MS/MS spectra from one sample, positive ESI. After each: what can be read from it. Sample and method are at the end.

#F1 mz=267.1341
{120.081, 4} <C8H10N+ (loss of C5H9NO4)>
{124.076, 7} <C7H10NO+ (loss of C6H9NO3)>
{166.086, 5} <C9H12NO2+ (loss of C4H7NO2)>
{167.081, 4} <C8H11N2O2+ (loss of C5H8O2)>
{179.082, 4} <C9H11N2O2+ (loss of C4H8O2)>
{191.118, 13} <C11H15N2O+ (loss of C2H4O3)>
{204.102, 5} <C12H14NO2+ (loss of CH5NO2)>
{221.130, 8} <C12H17N2O2+ (loss of CH2O2)>
{222.113, 5} <C12H16NO3+ (loss of CH3NO)>
{222.149, 5}
{231.115, 8}
{235.108, 20} <C12H15N2O3+ (loss of CH4O)>
{235.144, 5}
{249.091, 7}
{249.124, 34} <C13H17N2O3+ (loss of H2O)>
{249.157, 4}
{250.107, 9} <C13H16NO4+ (loss of NH3)>
{267.135, 100} <precursor>
Result: Likely formula C13H18N2O4 ([M+H]+, ion C13H19N2O4+). tR 156 s.

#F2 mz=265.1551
{176.107, 1}
{177.103, 2}
{178.110, 1}
{204.104, 1}
{205.100, 1}
{206.081, 1}
{215.118, 1}
{219.115, 1}
{219.150, 18} <C13H19N2O+ (loss of CH2O2)>
{220.097, 2}
{229.133, 1}
{233.093, 2}
{233.129, 2}
{247.109, 6}
{247.145, 60} <C14H19N2O2+ (loss of H2O)>
{248.091, 1}
{248.128, 2}
{265.155, 100} <precursor>
Result: Ion formula C14H21N2O3+; adduct and structure open. tR 191 s.

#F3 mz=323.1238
{124.076, 5} <C7H10NO+ (loss of C8H9NO5)>
{158.082, 28} <C7H12NO3+ (loss of C8H7NO3)>
{189.091, 5} <C12H13O2+ (loss of C3H6N2O4)>
{216.103, 6} <C13H14NO2+ (loss of C2H5NO4)>
{234.112, 4} <C13H16NO3+ (loss of C2H3NO3)>
{259.106, 5} <C11H17NO6+•>
{261.124, 8} <C14H17N2O3+ (loss of CH2O3)>
{263.102, 5} <C13H15N2O4+ (loss of C2H4O2)>
{273.088, 13} <C14H13N2O4+ (loss of CH6O2)>
{277.118, 19} <C14H17N2O4+ (loss of CH2O2)>
{278.126, 7} <C14H18N2O4+•>
{279.134, 5} <C14H19N2O4+ (loss of CO2)>
{287.102, 8}
{291.098, 17} <C14H15N2O5+ (loss of CH4O)>
{305.114, 43} <C15H17N2O5+ (loss of H2O)>
{305.151, 22}
{306.099, 7} <C15H16NO6+ (loss of NH3)>
{323.124, 100} <precursor>
Result: Ion formula C15H19N2O6+; adduct and structure open. tR 150 s.

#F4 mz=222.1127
{79.055, 3} <C6H7+ (loss of C6H9NO3)>
{107.086, 4} <C8H11+ (loss of C4H5NO3)>
{120.081, 3}
{122.096, 2}
{138.128, 2}
{147.068, 14} <C9H9NO+•>
{148.076, 4} <C9H10NO+ (loss of C3H6O2)>
{161.084, 6}
{162.091, 2}
{164.107, 3} <C10H14NO+ (loss of C2H2O2)>
{176.072, 2}
{176.107, 67} <C11H14NO+ (loss of CH2O2)>
{178.086, 3}
{194.081, 2}
{194.117, 2}
{204.102, 77} <C12H14NO2+ (loss of H2O)>
{204.139, 3}
{222.113, 100} <precursor>
Result: Likely formula C12H15NO3 ([M+H]+, ion C12H16NO3+). tR 157 s.

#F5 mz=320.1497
{96.081, 3} <C6H10N+>
{202.123, 8} <C13H16NO+ (loss of C4H6O4)>
{202.159, 4} <C14H20N+ (loss of C3H2O5)>
{216.103, 1}
{230.118, 3} <C14H16NO2+ (loss of C3H6O3)>
{230.154, 61} <C15H20NO+ (loss of C2H2O4)>
{239.092, 2}
{240.138, 4} <C16H18NO+ (loss of CH4O4)>
{246.149, 3} <C15H20NO2+ (loss of C2H2O3)>
{248.128, 2}
{256.135, 2}
{258.149, 25} <C16H20NO2+ (loss of CH2O3)>
{276.160, 10} <C16H22NO3+ (loss of CO2)>
{285.097, 2}
{302.114, 7} <C17H18O5+•>
{302.143, 2}
{302.177, 2}
{320.150, 100} <precursor>
Result: Likely formula C17H21NO5 ([M+H]+, ion C17H22NO5+). tR 177 s.

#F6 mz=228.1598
{105.070, 4} <C8H9+ (loss of C4H13NO3)>
{119.086, 14} <C9H11+ (loss of C3H11NO3)>
{124.076, 3} <C7H10NO+ (loss of C5H12O2)>
{133.101, 10} <C10H13+ (loss of C2H9NO3)>
{136.112, 26} <C9H14N+ (loss of C3H8O3)>
{140.071, 6} <C7H10NO2+ (loss of C5H12O)>
{154.123, 18} <C9H16NO+ (loss of C3H6O2)>
{156.102, 5} <C8H14NO2+ (loss of C4H8O)>
{168.065, 11}
{168.101, 5} <C9H14NO2+ (loss of C3H8O)>
{182.083, 3}
{182.117, 4} <C10H16NO2+ (loss of C2H6O)>
{196.061, 12}
{196.097, 4}
{210.113, 7}
{210.149, 21} <C12H20NO2+ (loss of H2O)>
{210.184, 7}
{228.159, 100} <precursor>
Result: Likely formula C12H21NO3 ([M+H]+, ion C12H22NO3+). tR 185 s.

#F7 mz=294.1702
{96.081, 1} <C6H10N+ (loss of C10H14O4)>
{111.044, 1} <C6H7O2+ (loss of C10H17NO2)>
{120.081, 2} <C8H10N+ (loss of C8H14O4)>
{159.066, 1} <C7H11O4+ (loss of C9H13N)>
{177.076, 3}
{230.155, 1} <C15H20NO+ (loss of CH2O2 + H2O)>
{233.129, 2}
{234.114, 1} <C13H16NO3+ (loss of C3H8O)>
{234.149, 2} <C14H20NO2+ (loss of C2H4O2)>
{248.090, 2}
{248.165, 2} <C15H22NO2+ (loss of CH2O2)>
{259.110, 1}
{262.129, 2}
{276.085, 3}
{276.128, 3}
{276.161, 5} <C16H22NO3+ (loss of H2O)>
{277.119, 3}
{294.171, 100} <precursor>
Result: Ion formula C16H24NO4+; adduct and structure open. tR 158 s.

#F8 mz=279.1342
{149.023, 2} <C8H5O3+ (loss of C6H14N2O)>
{188.094, 3} <C11H12N2O+•>
{203.119, 2} <C12H15N2O+ (loss of C2H4O3)>
{216.102, 2} <C13H14NO2+ (loss of CH5NO2)>
{217.135, 3} <C13H17N2O+ (loss of CH2O3)>
{219.057, 16}
{219.116, 2}
{229.097, 3} <C13H13N2O2+ (loss of CH6O2)>
{233.130, 4} <C13H17N2O2+ (loss of CH2O2)>
{234.113, 3} <C13H16NO3+ (loss of CH3NO)>
{235.073, 3}
{235.144, 4} <C13H19N2O2+ (loss of CO2)>
{243.113, 2} <C14H15N2O2+ (loss of 2 H2O)>
{247.108, 21} <C13H15N2O3+ (loss of CH4O)>
{261.088, 5}
{261.124, 17} <C14H17N2O3+ (loss of H2O)>
{262.108, 4} <C14H16NO4+ (loss of NH3)>
{279.136, 100} <precursor>
Result: Ion formula C14H19N2O4+; adduct and structure open. tR 155 s.

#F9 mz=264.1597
{86.060, 1} <C4H8NO+ (loss of C11H14O2)>
{150.128, 1} <C10H16N+ (loss of C5H6O3)>
{159.101, 1} <C8H15O3+ (loss of C7H7N)>
{176.107, 2} <C11H14NO+ (loss of C4H8O2)>
{190.123, 1} <C12H16NO+ (loss of C3H6O2)>
{204.101, 2}
{204.139, 1} <C13H18NO+ (loss of C2H4O2)>
{214.106, 3}
{217.106, 1}
{218.119, 2}
{218.154, 8} <C14H20NO+ (loss of CH2O2)>
{220.133, 1} <C13H18NO2+ (loss of C2H4O)>
{232.097, 1}
{232.117, 3}
{246.111, 6}
{246.131, 1}
{246.154, 3}
{264.160, 100} <precursor>
Result: Ion formula C15H22NO3+; adduct and structure open. tR 181 s.

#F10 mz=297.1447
{110.060, 7} <C6H8NO+ (loss of C8H13NO4)>
{124.076, 6} <C7H10NO+ (loss of C7H11NO4)>
{161.096, 6} <C11H13O+ (loss of C3H8N2O4)>
{173.096, 6}
{177.091, 6} <C11H13O2+ (loss of C3H8N2O3)>
{188.107, 7} <C12H14NO+ (loss of C2H7NO4)>
{190.123, 5} <C12H16NO+ (loss of C2H5NO4)>
{234.112, 8} <C13H16NO3+ (loss of CH5NO2)>
{237.126, 5}
{251.140, 6} <C13H19N2O3+ (loss of CH2O2)>
{252.123, 12} <C13H18NO4+ (loss of CH3NO)>
{261.125, 8}
{262.109, 10} <C14H16NO4+ (loss of H2O + NH3)>
{265.119, 6} <C13H17N2O4+ (loss of CH4O)>
{279.096, 8}
{279.135, 33} <C14H19N2O4+ (loss of H2O)>
{280.117, 24} <C14H18NO5+ (loss of NH3)>
{297.145, 100} <precursor>
Result: Ion formula C14H21N2O5+; adduct and structure open. tR 175 s.

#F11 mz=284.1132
{105.070, 3}
{107.086, 14} <C8H11+ (loss of C5H7NO6)>
{133.065, 4}
{151.076, 10} <C9H11O2+ (loss of C4H7NO4)>
{164.107, 4} <C10H14NO+ (loss of C3H4O5)>
{192.102, 23} <C11H14NO2+ (loss of C2H4O4)>
{206.081, 3}
{220.097, 8} <C12H14NO3+ (loss of CH2O2 + H2O)>
{224.091, 4}
{224.165, 3}
{238.108, 23} <C12H16NO4+ (loss of CH2O2)>
{248.091, 3}
{252.087, 3}
{266.103, 100} <C13H16NO5+ (loss of H2O)>
{266.138, 4}
{266.174, 4}
{267.138, 2}
{284.113, 34} <precursor>
Result: Likely formula C13H17NO6 ([M+H]+, ion C13H18NO6+). tR 193 s.

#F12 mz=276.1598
{83.049, 1} <C5H7O+ (loss of C11H15NO2)>
{95.049, 1} <C6H7O+ (loss of C10H15NO2)>
{121.101, 1} <C9H13+ (loss of C7H9NO3)>
{124.076, 1} <C7H10NO+ (loss of C9H12O2)>
{150.091, 1} <C9H12NO+ (loss of C7H10O2)>
{158.061, 1} <C10H8NO+ (loss of C6H14O2)>
{160.076, 1} <C10H10NO+ (loss of C6H12O2)>
{202.123, 1} <C13H16NO+ (loss of C3H6O2)>
{216.103, 1} <C13H14NO2+ (loss of C3H8O)>
{216.139, 1} <C14H18NO+ (loss of C2H4O2)>
{216.969, 1}
{223.097, 1}
{230.118, 1} <C14H16NO2+ (loss of C2H6O)>
{258.041, 1}
{258.116, 2}
{258.149, 3} <C16H20NO2+ (loss of H2O)>
{259.111, 1}
{276.160, 100} <precursor>
Result: Ion formula C16H22NO3+; adduct and structure open. tR 151 s.
Candidates for C16H21NO3 [M+H]+, with the chance of each: Annotine, CC12CC34C5CCCN3CC=CC4(O)C1CC5OC2=O (15%); Annotinine, CC1CC23C4CCCN2CC2OC2C13C1CC4OC1=O (12%); CCCC12C3CCCN1C=CC(=O)C2C1CC3OC1=O (11%); other (62%)

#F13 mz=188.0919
{82.029, 4} <C4H4NO+ (loss of C4H10O3)>
{84.045, 1}
{86.060, 19} <C4H8NO+ (loss of C4H6O3)>
{87.044, 1}
{96.044, 16} <C5H6NO+ (loss of C3H8O3)>
{98.060, 3}
{114.055, 45} <C5H8NO2+ (loss of C3H6O2)>
{124.039, 1}
{128.071, 100} <C6H10NO2+ (loss of C2H4O2)>
{129.055, 3}
{132.066, 2}
{142.050, 3}
{142.086, 2}
{146.081, 84} <C6H12NO3+ (loss of C2H2O)>
{156.066, 41} <C7H10NO3+ (loss of CH4O)>
{170.081, 2}
{188.092, 10} <precursor>
Result: Likely formula C8H13NO4 ([M+H]+, ion C8H14NO4+). tR 172 s.
Candidates for C8H13NO4 [M+H]+, with the chance of each: methyl (2S,4R)-1-acetyl-4-hydroxypyrrolidine-2-carboxylate, COC(=O)C1CC(O)CN1C(C)=O (8%); methyl (Z)-2-acetamido-4-methoxybut-2-enoate, COCC=C(NC(C)=O)C(=O)OC (6%); other (86%)

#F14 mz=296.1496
{105.070, 6} <C8H9+ (loss of C7H13NO5)>
{132.081, 6} <C9H10N+ (loss of C6H12O5)>
{133.065, 5} <C9H9O+ (loss of C6H13NO4)>
{149.096, 20} <C10H13O+ (loss of C5H9NO4)>
{165.091, 21} <C10H13O2+ (loss of C5H9NO3)>
{178.087, 5} <C10H12NO2+ (loss of C5H10O3)>
{190.123, 4} <C12H16NO+ (loss of C3H6O4)>
{191.107, 12} <C12H15O2+ (loss of C3H7NO3)>
{192.102, 12} <C11H14NO2+ (loss of C4H8O3)>
{208.133, 13} <C12H18NO2+ (loss of C3H4O3)>
{223.133, 4} <C13H19O3+ (loss of C2H3NO2)>
{238.108, 12} <C12H16NO4+ (loss of C3H6O)>
{250.144, 30} <C14H20NO3+ (loss of CH2O2)>
{251.148, 4}
{254.139, 4} <C13H20NO4+ (loss of C2H2O)>
{278.104, 8}
{278.140, 5}
{296.150, 100} <precursor>
Result: Likely formula C15H21NO5 ([M+H]+, ion C15H22NO5+). tR 194 s.

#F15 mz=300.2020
{87.044, 2}
{89.060, 100} <C4H9O2+ from *CCOCCO>
{107.070, 3}
{133.086, 59} <C6H13O3+ from *CCOCCOCCO>
{151.097, 1}
{177.112, 18}
{195.123, 4}
{236.091, 1}
{239.149, 3}
{254.102, 1}
{265.108, 1}
{282.097, 2}
{282.136, 1}
{282.206, 2}
{283.176, 46} <C12H27O7+ (loss of NH3)>
Result: C12H26O7, seen as [M+NH4]+; assigned to Hexaethylene glycol, OCCOCCOCCOCCOCCOCCO. tR 177 s.
Candidates for C12H26O7 [M+NH4]+, with the chance of each: Hexaethylene glycol, OCCOCCOCCOCCOCCOCCO (95%); other (5%)

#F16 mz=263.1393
{189.104, 2}
{201.139, 1} <C13H17N2+ (loss of CH2O3)>
{203.082, 1} <C11H11N2O2+ (loss of C3H8O)>
{203.119, 4}
{217.100, 3}
{217.135, 4} <C13H17N2O+ (loss of CH2O2)>
{218.119, 1} <C13H16NO2+ (loss of CH3NO)>
{219.114, 1} <C12H15N2O2+ (loss of C2H4O)>
{219.150, 2} <C13H19N2O+ (loss of CO2)>
{227.118, 1} <C14H15N2O+ (loss of 2 H2O)>
{231.113, 11} <C13H15N2O2+ (loss of CH4O)>
{235.144, 1} <C13H19N2O2+ (loss of CO)>
{245.054, 2}
{245.092, 9}
{245.129, 14} <C14H17N2O2+ (loss of H2O)>
{246.115, 2}
{246.149, 1}
{263.140, 100} <precursor>
Result: Ion formula C14H19N2O3+; adduct and structure open. tR 160 s.

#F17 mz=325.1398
{124.076, 10} <C7H10NO+>
{173.096, 7}
{201.091, 7} <C13H13O2+ (loss of C2H8N2O4)>
{215.106, 6}
{234.113, 6} <C13H16NO3+ (loss of C2H5NO3)>
{261.121, 12}
{262.108, 14} <C14H16NO4+ (loss of CH5NO2)>
{265.119, 8} <C13H17N2O4+ (loss of C2H4O2)>
{279.134, 22} <C14H19N2O4+ (loss of CH2O2)>
{280.117, 14}
{289.116, 9}
{290.102, 10} <C15H16NO5+ (loss of H2O + NH3)>
{293.115, 15}
{293.150, 8}
{307.129, 48} <C15H19N2O5+ (loss of H2O)>
{307.166, 12}
{308.112, 18} <C15H18NO6+ (loss of NH3)>
{325.140, 100} <precursor>
Result: Ion formula C15H21N2O6+; adduct and structure open. tR 182 s.

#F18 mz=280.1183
{138.128, 2}
{160.076, 4}
{174.091, 5} <C11H12NO+ (loss of C3H6O4)>
{176.106, 2}
{188.071, 4}
{189.079, 8}
{192.066, 3}
{202.086, 8} <C12H12NO2+ (loss of C2H6O3)>
{216.102, 2}
{220.062, 2}
{220.097, 4} <C12H14NO3+ (loss of C2H4O2)>
{230.082, 4} <C13H12NO3+ (loss of CH6O2)>
{234.112, 4}
{244.096, 2}
{248.092, 100} <C13H14NO4+ (loss of CH4O)>
{262.106, 16}
{262.182, 3}
{280.119, 62} <precursor>
Result: Ion formula C14H18NO5+; adduct and structure open. tR 183 s.

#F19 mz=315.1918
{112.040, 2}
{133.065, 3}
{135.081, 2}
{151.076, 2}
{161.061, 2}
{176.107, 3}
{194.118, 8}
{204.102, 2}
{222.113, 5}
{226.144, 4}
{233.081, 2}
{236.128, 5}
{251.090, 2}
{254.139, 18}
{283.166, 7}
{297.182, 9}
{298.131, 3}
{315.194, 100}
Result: No confident match or formula. tR 197 s.

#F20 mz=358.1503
{189.091, 25} <C12H13O2+ (loss of C4H11NO6)>
{217.086, 28} <C13H13O3+ (loss of C3H11NO5)>
{231.101, 33} <C14H15O3+ (loss of C2H9NO5)>
{233.117, 21} <C14H17O3+ (loss of C2H7NO5)>
{249.112, 26} <C14H17O4+ (loss of C2H7NO4)>
{259.097, 41} <C15H15O4+ (loss of CH9NO4)>
{277.107, 63} <C15H17O5+ (loss of CH7NO3)>
{287.091, 21}
{294.098, 29} <C14H16NO6+ (loss of C2H8O2)>
{295.118, 41} <C15H19O6+ (loss of CH5NO2)>
{305.102, 70} <C16H17O6+ (loss of 2 H2O + NH3)>
{305.138, 25}
{322.129, 23} <C16H20NO6+ (loss of 2 H2O)>
{323.075, 30}
{323.113, 100} <C16H19O7+ (loss of H2O + NH3)>
{340.100, 29}
{340.139, 37} <C16H22NO7+ (loss of H2O)>
{341.123, 86} <C16H21O8+ (loss of NH3)>
Result: Ion formula C16H24NO8+; adduct and structure open. tR 188 s.

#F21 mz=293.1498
{122.060, 2} <C7H8NO+ (loss of C8H13NO3)>
{123.080, 2}
{124.076, 2} <C7H10NO+ (loss of C8H11NO3)>
{203.155, 2} <C13H19N2+ (loss of C2H2O4)>
{206.118, 20} <C12H16NO2+ (loss of C3H5NO2)>
{216.066, 2} <C12H10NO3+ (loss of C3H11NO)>
{231.150, 7} <C14H19N2O+ (loss of CH2O3)>
{233.095, 2}
{243.114, 2} <C14H15N2O2+ (loss of CH6O2)>
{247.106, 2}
{247.145, 7} <C14H19N2O2+ (loss of CH2O2)>
{248.129, 2} <C14H18NO3+ (loss of CH3NO)>
{249.160, 3} <C14H21N2O2+ (loss of CO2)>
{261.123, 4} <C14H17N2O3+ (loss of CH4O)>
{275.103, 5}
{275.140, 14} <C15H19N2O3+ (loss of H2O)>
{276.124, 2} <C15H18NO4+ (loss of NH3)>
{293.151, 100} <precursor>
Result: Ion formula C15H21N2O4+; adduct and structure open. tR 177 s.

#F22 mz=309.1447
{124.076, 3} <C7H10NO+ (loss of C8H11NO4)>
{204.102, 3} <C12H14NO2+ (loss of C3H7NO3)>
{219.116, 2}
{246.115, 4}
{247.145, 4} <C14H19N2O2+ (loss of CH2O3)>
{249.126, 2}
{259.108, 3} <C14H15N2O3+ (loss of CH6O2)>
{263.106, 4}
{263.141, 4}
{264.124, 3} <C14H18NO4+ (loss of CH3NO)>
{273.123, 6} <C15H17N2O3+ (loss of 2 H2O)>
{274.107, 3} <C15H16NO4+ (loss of H2O + NH3)>
{277.119, 6} <C14H17N2O4+ (loss of CH4O)>
{291.098, 9}
{291.134, 24} <C15H19N2O4+ (loss of H2O)>
{291.172, 2}
{292.120, 5}
{309.146, 100} <precursor>
Result: Ion formula C15H21N2O5+; adduct and structure open. tR 159 s.

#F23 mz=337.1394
{161.108, 4} <C10H13N2+ (loss of C6H8O6)>
{243.113, 2} <C14H15N2O2+ (loss of C2H6O4)>
{247.145, 4} <C14H19N2O2+ (loss of C2H2O4)>
{259.107, 2}
{261.124, 5} <C14H17N2O3+ (loss of C2H4O3)>
{273.120, 3}
{275.140, 7} <C15H19N2O3+ (loss of CH2O3)>
{277.118, 4} <C14H17N2O4+ (loss of C2H4O2)>
{287.102, 2} <C15H15N2O4+ (loss of CH6O2)>
{291.133, 5}
{293.149, 3} <C15H21N2O4+ (loss of CO2)>
{301.117, 4}
{305.113, 13} <C15H17N2O5+ (loss of CH4O)>
{319.090, 2}
{319.129, 16} <C16H19N2O5+ (loss of H2O)>
{319.166, 4}
{320.112, 4}
{337.140, 100} <precursor>
Result: Ion formula C16H21N2O6+; adduct and structure open. tR 180 s.

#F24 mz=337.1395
{175.076, 3} <C11H11O2+ (loss of C5H10N2O4)>
{259.107, 3} <C14H15N2O3+ (loss of C2H6O3)>
{263.102, 3} <C13H15N2O4+ (loss of C3H6O2)>
{273.120, 4} <C12H19NO6+•>
{274.107, 5} <C15H16NO4+ (loss of CH5NO2)>
{275.139, 4} <C15H19N2O3+ (loss of CH2O3)>
{277.119, 7} <C14H17N2O4+ (loss of C2H4O2)>
{291.096, 5}
{291.133, 9} <C15H19N2O4+ (loss of CH2O2)>
{292.115, 4}
{293.150, 3} <C15H21N2O4+ (loss of CO2)>
{301.117, 7}
{305.114, 7} <C15H17N2O5+ (loss of CH4O)>
{319.092, 10}
{319.129, 33} <C16H19N2O5+ (loss of H2O)>
{319.167, 5}
{320.114, 8} <C16H18NO6+ (loss of NH3)>
{337.140, 100} <precursor>
Result: Ion formula probably C16H21N2O6+. tR 154 s.

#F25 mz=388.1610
{191.071, 27} <C11H11O3+ (loss of C6H15NO6)>
{243.102, 35} <C15H15O3+ (loss of C2H11NO6)>
{261.112, 31} <C15H17O4+ (loss of C2H9NO5)>
{271.096, 32} <C16H15O4+ (loss of CH11NO5)>
{289.108, 65} <C16H17O5+ (loss of CH9NO4)>
{293.103, 33} <C15H17O6+ (loss of C2H9NO3)>
{307.082, 41} <C15H15O7+ (loss of C2H11NO2)>
{307.118, 88} <C16H19O6+ (loss of CH7NO3)>
{317.102, 38} <C17H17O6+ (loss of H9NO3)>
{325.094, 42}
{325.128, 36} <C16H21O7+ (loss of CH5NO2)>
{335.076, 32}
{335.113, 100} <C17H19O7+ (loss of 2 H2O + NH3)>
{335.150, 32}
{353.087, 75}
{353.124, 99} <C17H21O8+ (loss of H2O + NH3)>
{371.090, 38}
{371.136, 57}
Result: Likely formula C17H22O9 ([M+NH4]+, ion C17H26NO9+). tR 192 s.

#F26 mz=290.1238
{84.045, 5} <C4H6NO+>
{96.045, 9} <C5H6NO+ (loss of C7H14O6)>
{98.060, 7} <C5H8NO+ (loss of C7H12O6)>
{126.055, 19} <C6H8NO2+ (loss of C6H12O5)>
{127.039, 4} <C6H7O3+ (loss of C6H13NO4)>
{138.055, 100} <C7H8NO2+ (loss of C5H12O5)>
{144.066, 22} <C6H10NO3+ (loss of C6H10O4)>
{168.066, 18} <C8H10NO3+ (loss of C4H10O4)>
{186.076, 12} <C8H12NO4+ (loss of C4H8O3)>
{227.091, 4} <C11H15O5+ (loss of CH5NO2)>
{230.119, 4}
{244.133, 7}
{246.113, 5}
{255.086, 8} <C12H15O6+ (loss of H2O + NH3)>
{272.100, 6}
{272.132, 9}
{272.170, 6}
{273.125, 4}
Result: Ion formula C12H20NO7+; adduct and structure open. tR 162 s.
Candidates for C12H19NO7 [M+H]+, with the chance of each: C=C(C)C(=O)OC1OC(CO)C(O)C(O)C1NC(C)=O (13%); CC(=O)N(C(=O)C1CC1)C1C(O)OC(CO)C(O)C1O (in silico) (4%); C=C(C)C(=O)OCC1OC(O)C(NC(C)=O)C(O)C1O (3%); other (80%)

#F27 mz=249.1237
{187.087, 1}
{188.094, 4}
{203.119, 6} <C12H15N2O+ (loss of CH2O2)>
{216.090, 8}
{231.113, 100} <C13H15N2O2+ (loss of H2O)>
{249.124, 53} <precursor>
Result: Ion formula C13H17N2O3+; adduct and structure open. tR 183 s.

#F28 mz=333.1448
{167.070, 2} <C9H11O3+ (loss of C8H10N2O2)>
{227.120, 3}
{228.090, 2}
{241.097, 4} <C14H13N2O2+ (loss of C3H8O3)>
{242.105, 2}
{255.114, 8} <C15H15N2O2+ (loss of C2H6O3)>
{273.124, 3} <C15H17N2O3+ (loss of C2H4O2)>
{283.107, 9} <C16H15N2O3+ (loss of CH6O2)>
{287.103, 2} <C15H15N2O4+ (loss of C2H6O)>
{287.138, 3}
{289.117, 2}
{289.155, 3} <C16H21N2O3+ (loss of CO2)>
{301.118, 14} <C16H17N2O4+ (loss of CH4O)>
{315.058, 2}
{315.097, 4}
{315.133, 31} <C17H19N2O4+ (loss of H2O)>
{315.168, 3}
{333.145, 100} <precursor>
Result: Ion formula C17H21N2O5+; adduct and structure open. tR 175 s.

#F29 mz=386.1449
{85.029, 33} <C4H5O2+>
{99.044, 28} <C5H7O2+>
{111.044, 25} <C6H7O2+>
{155.034, 48} <C7H7O4+>
{259.096, 31} <C15H15O4+ (loss of C2H9NO5)>
{287.092, 44} <C16H15O5+ (loss of CH9NO4)>
{287.128, 24}
{305.103, 57} <C16H17O6+ (loss of CH7NO3)>
{315.087, 28} <C17H15O6+ (loss of H9NO3)>
{323.115, 46}
{333.098, 60} <C17H17O7+ (loss of 2 H2O + NH3)>
{333.134, 41}
{350.126, 25}
{351.109, 100} <C17H19O8+ (loss of H2O + NH3)>
{351.145, 42}
{368.097, 24}
{368.133, 28}
{369.120, 75}
Result: Ion formula C17H24NO9+; adduct and structure open. tR 167 s.

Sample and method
Source given for the study: environmental samples
Acquired on: Q Exactive
Run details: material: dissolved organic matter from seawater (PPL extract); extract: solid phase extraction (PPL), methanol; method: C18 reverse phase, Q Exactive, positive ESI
Dataset: Lab ETNP 2017 and 2018
Repository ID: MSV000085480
